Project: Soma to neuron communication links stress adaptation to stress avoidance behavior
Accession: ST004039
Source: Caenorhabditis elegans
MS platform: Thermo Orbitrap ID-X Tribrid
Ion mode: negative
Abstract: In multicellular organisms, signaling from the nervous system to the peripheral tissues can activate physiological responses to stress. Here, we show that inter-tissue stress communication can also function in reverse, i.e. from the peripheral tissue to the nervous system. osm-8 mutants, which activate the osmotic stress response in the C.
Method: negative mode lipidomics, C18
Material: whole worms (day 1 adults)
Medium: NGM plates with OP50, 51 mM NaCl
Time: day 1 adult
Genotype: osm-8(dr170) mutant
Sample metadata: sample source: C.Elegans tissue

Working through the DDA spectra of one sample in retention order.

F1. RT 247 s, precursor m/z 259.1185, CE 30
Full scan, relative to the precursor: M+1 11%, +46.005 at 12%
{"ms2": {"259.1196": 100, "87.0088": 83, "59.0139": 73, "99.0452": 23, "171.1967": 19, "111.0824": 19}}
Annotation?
Ion formula C12H19O6-; adduct and structure open. (p = 0.95).
Peaks: m/z 59.0139 C2H3O2- | m/z 87.0088 C3H3O3- | m/z 99.0452 C5H7O2- | m/z 111.0824 C7H11O- | m/z 259.1196 C12H19O6- (precursor)
Chance of each structure for C12H20O6 [M-H]-: 8-[(2S,4S)-2,4-dihydroxy-3-oxooxolan-2-yl]octanoic acid, O=C(O)CCCCCCCC1(O)OCC(O)C1=O: 0.09 | CC(=O)OCCCC(O)CC1CC(O)CC(=O)O1: 0.06 | not listed: 0.85

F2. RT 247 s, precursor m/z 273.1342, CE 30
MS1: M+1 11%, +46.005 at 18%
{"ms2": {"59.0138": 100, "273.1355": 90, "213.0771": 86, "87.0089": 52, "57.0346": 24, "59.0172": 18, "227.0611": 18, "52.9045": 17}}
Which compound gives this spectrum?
Ion formula C13H21O6-; adduct and structure open. (p = 1.00).
Peaks: m/z 57.0346 C3H5O- | m/z 59.0138 C2H3O2- | m/z 87.0089 C3H3O3- | m/z 213.0771 C10H13O5- | m/z 273.1355 C13H21O6- (precursor)

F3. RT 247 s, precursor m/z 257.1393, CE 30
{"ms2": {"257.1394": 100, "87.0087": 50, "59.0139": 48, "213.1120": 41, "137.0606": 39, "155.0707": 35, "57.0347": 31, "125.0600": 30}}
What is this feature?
Ion formula C13H21O5-; adduct and structure open. (p = 0.96).
Peaks: m/z 57.0347 C3H5O- | m/z 59.0139 C2H3O2- | m/z 87.0087 C3H3O3- | m/z 125.0600 C7H9O2- | m/z 137.0606 C8H9O2- | m/z 155.0707 C8H11O3- | m/z 257.1394 C13H21O5- (precursor)

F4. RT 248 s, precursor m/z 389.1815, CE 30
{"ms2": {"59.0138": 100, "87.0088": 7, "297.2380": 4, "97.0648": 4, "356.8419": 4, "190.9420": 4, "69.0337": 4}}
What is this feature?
Ion formula C18H29O9-; adduct and structure open. (p = 0.98).
Peaks: m/z 59.0138 C2H3O2- | m/z 87.0088 C3H3O3-

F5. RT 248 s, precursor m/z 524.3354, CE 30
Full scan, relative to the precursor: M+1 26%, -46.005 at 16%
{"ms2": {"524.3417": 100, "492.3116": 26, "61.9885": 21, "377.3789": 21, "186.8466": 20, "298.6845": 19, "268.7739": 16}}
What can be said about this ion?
Not annotated.

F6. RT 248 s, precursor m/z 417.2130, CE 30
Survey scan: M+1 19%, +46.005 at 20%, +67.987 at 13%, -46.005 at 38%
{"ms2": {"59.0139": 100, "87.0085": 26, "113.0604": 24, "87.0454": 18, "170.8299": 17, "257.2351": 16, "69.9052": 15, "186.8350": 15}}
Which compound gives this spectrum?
Ion formula C20H33O9-; adduct and structure open. (p = 0.97).
Peaks: m/z 59.0139 C2H3O2- | m/z 87.0085 C3H3O3- | m/z 87.0454 C4H7O2- | m/z 113.0604 C6H9O2-

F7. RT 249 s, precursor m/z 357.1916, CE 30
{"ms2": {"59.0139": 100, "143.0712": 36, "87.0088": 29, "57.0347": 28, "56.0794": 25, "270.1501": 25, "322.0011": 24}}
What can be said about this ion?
Ion formula C18H29O7-; adduct and structure open. (p = 0.94).
Peaks: m/z 57.0347 C3H5O- | m/z 59.0139 C2H3O2- | m/z 87.0088 C3H3O3- | m/z 143.0712 C7H11O3-

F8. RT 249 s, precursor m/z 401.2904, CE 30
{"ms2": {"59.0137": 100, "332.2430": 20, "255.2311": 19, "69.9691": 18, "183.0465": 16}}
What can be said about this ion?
Ion formula C22H41O6-; adduct and structure open. (p = 0.95).
Peaks: m/z 59.0137 C2H3O2-

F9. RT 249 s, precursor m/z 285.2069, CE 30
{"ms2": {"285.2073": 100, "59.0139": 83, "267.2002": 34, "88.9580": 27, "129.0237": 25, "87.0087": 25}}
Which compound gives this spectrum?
Ion formula C16H29O4-; adduct and structure open. (p = 0.96).
Peaks: m/z 59.0139 C2H3O2- | m/z 87.0087 C3H3O3- | m/z 285.2073 C16H29O4- (precursor)

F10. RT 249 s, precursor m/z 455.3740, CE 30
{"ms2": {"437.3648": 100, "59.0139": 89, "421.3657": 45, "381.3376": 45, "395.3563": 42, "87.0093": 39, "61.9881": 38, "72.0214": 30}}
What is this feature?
Ion formula C27H51O5-; adduct and structure open. (p = 0.91).
Peaks: m/z 59.0139 C2H3O2- | m/z 87.0093 C3H3O3- | m/z 381.3376 C24H45O3- | m/z 437.3648 C27H49O4-

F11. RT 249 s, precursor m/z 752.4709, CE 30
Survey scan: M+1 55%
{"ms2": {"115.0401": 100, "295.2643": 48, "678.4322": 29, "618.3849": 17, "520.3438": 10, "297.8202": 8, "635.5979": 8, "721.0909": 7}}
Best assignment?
No confident match or formula.

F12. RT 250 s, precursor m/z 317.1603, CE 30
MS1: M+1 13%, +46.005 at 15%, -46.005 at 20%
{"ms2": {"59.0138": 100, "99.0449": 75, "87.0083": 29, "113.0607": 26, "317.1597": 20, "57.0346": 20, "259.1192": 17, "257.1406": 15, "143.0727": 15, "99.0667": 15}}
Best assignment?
Ion formula C15H25O7-; adduct and structure open. (p = 0.92).
Peaks: m/z 57.0346 C3H5O- | m/z 59.0138 C2H3O2- | m/z 87.0083 C3H3O3- | m/z 99.0449 C5H7O2- | m/z 113.0607 C6H9O2- | m/z 259.1192 C12H19O6- | m/z 317.1597 C15H25O7- (precursor)

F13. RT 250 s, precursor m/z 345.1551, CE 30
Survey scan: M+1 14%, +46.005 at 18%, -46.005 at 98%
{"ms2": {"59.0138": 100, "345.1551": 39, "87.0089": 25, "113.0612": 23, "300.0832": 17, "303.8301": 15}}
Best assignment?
Ion formula C16H25O8-; adduct and structure open. (p = 0.91).
Peaks: m/z 59.0138 C2H3O2- | m/z 87.0089 C3H3O3- | m/z 113.0612 C6H9O2- | m/z 345.1551 C16H25O8- (precursor)

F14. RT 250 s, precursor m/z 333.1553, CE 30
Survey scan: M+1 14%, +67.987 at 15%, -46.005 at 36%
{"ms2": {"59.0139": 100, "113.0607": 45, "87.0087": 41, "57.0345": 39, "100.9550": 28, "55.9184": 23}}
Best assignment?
Ion formula C15H25O8-; adduct and structure open. (p = 0.98).
Peaks: m/z 57.0345 C3H5O- | m/z 59.0139 C2H3O2- | m/z 87.0087 C3H3O3- | m/z 113.0607 C6H9O2-

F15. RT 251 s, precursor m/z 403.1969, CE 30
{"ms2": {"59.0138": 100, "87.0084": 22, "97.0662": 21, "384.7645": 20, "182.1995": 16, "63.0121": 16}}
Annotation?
Ion formula C19H31O9-; adduct and structure open. (p = 0.93).
Peaks: m/z 59.0138 C2H3O2- | m/z 87.0084 C3H3O3- | m/z 97.0662 C6H9O-

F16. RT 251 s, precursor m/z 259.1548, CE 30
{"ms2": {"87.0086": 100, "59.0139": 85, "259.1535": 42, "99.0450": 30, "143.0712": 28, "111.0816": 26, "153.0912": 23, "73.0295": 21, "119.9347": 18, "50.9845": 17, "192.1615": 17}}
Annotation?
Ion formula C13H23O5-; adduct and structure open. (p = 1.00).
Peaks: m/z 59.0139 C2H3O2- | m/z 73.0295 C3H5O2- | m/z 87.0086 C3H3O3- | m/z 99.0450 C5H7O2- | m/z 111.0816 C7H11O- | m/z 143.0712 C7H11O3- | m/z 153.0912 C9H13O2- | m/z 259.1535 C13H23O5- (precursor)

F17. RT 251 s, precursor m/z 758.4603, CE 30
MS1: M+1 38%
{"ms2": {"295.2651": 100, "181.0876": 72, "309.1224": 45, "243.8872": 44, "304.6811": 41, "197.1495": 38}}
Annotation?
Unassigned.

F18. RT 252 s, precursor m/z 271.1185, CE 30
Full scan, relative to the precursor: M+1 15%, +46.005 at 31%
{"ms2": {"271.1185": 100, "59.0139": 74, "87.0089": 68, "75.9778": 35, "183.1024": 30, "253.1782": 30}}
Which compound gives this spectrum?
Ion formula C13H19O6-; adduct and structure open. (p = 0.99).
Peaks: m/z 59.0139 C2H3O2- | m/z 87.0089 C3H3O3- | m/z 183.1024 C10H15O3- | m/z 271.1185 C13H19O6- (precursor)

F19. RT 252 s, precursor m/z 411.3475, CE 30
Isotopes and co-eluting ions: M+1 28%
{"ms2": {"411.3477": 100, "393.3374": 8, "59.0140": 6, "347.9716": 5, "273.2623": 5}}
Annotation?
Ion formula C25H47O4-; adduct and structure open. Class: Fatty Acyls. (p = 0.97).
Peaks: m/z 59.0140 C2H3O2- | m/z 393.3374 C25H45O3- | m/z 411.3477 C25H47O4- (precursor)

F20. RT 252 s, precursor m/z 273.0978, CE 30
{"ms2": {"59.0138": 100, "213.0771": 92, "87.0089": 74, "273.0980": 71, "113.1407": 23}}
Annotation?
Ion formula C12H17O7-; adduct and structure open. (p = 0.99).
Peaks: m/z 59.0138 C2H3O2- | m/z 87.0089 C3H3O3- | m/z 213.0771 C10H13O5- | m/z 273.0980 C12H17O7- (precursor)

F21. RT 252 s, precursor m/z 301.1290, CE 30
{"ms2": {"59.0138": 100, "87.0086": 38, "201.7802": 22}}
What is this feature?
Ion formula C14H21O7-; adduct and structure open. (p = 0.91).
Peaks: m/z 59.0138 C2H3O2- | m/z 87.0086 C3H3O3-

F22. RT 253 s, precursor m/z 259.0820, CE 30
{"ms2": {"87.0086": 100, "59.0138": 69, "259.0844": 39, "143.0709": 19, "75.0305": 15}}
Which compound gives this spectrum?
Ion formula C11H15O7-; adduct and structure open. (p = 0.99).
Peaks: m/z 59.0138 C2H3O2- | m/z 87.0086 C3H3O3- | m/z 143.0709 C7H11O3- | m/z 259.0844 C11H15O7- (precursor)

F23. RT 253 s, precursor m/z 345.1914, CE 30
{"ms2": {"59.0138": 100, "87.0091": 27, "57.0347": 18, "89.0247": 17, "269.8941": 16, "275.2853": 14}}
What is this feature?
Ion formula C17H29O7-; adduct and structure open. (p = 0.98).
Peaks: m/z 57.0347 C3H5O- | m/z 59.0138 C2H3O2- | m/z 87.0091 C3H3O3- | m/z 89.0247 C3H5O3-

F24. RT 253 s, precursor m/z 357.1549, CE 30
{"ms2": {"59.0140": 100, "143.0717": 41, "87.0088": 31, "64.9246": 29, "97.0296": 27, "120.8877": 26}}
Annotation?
Ion formula C17H25O8-; adduct and structure open. (p = 0.96).
Peaks: m/z 59.0140 C2H3O2- | m/z 87.0088 C3H3O3- | m/z 97.0296 C5H5O2- | m/z 143.0717 C7H11O3-

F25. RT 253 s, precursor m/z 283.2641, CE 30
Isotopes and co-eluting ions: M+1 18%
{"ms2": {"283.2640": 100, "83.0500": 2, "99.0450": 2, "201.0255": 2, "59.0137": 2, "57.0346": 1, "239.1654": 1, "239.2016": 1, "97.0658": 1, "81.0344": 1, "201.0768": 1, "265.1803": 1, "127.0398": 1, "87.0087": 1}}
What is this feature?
C18H35O2-; most likely C18H36O2 as [M-H]-. No structure assigned. (p = 0.92).
Peaks: m/z 57.0346 C3H5O- | m/z 59.0137 C2H3O2- | m/z 81.0344 C5H5O- | m/z 83.0500 C5H7O- | m/z 97.0658 C6H9O- | m/z 99.0450 C5H7O2- | m/z 239.2016 C15H27O2- | m/z 283.2640 C18H35O2- (precursor)
